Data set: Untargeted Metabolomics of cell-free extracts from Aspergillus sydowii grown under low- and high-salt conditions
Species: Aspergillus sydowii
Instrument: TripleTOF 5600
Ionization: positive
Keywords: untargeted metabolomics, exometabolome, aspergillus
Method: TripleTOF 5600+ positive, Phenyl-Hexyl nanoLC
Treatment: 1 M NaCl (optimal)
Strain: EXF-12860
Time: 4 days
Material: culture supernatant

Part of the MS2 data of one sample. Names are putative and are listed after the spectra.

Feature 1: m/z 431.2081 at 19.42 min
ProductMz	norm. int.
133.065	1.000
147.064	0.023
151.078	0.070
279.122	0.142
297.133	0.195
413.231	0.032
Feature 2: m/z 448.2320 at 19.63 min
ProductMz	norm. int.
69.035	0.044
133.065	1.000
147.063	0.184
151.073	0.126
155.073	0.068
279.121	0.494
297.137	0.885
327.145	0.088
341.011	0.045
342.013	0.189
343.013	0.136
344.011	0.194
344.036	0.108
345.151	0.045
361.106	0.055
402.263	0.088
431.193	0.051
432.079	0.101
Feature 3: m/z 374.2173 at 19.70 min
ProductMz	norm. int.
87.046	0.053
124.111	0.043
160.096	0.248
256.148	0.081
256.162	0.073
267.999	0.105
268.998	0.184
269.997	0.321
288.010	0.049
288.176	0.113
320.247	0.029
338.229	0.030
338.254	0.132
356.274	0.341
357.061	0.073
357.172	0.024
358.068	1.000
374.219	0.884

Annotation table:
1 (431.2081): C24H31O7+; most likely C24H30O7 as [M+H]+. No structure assigned. Class: Benzene and substituted derivatives. Estimated probability 0.90.
Assigned peaks: m/z 133.065 C9H9O+ | m/z 279.122 C15H19O5+ | m/z 297.133 C15H21O6+
2 (448.2320): Ion formula C24H34NO7+; adduct and structure open.
Assigned peaks: m/z 69.035 C4H5O+ | m/z 133.065 C9H9O+ | m/z 279.121 C15H19O5+ | m/z 327.145 C16H23O7+ | m/z 345.151 C23H21O3+
3 (374.2173): Unknown.
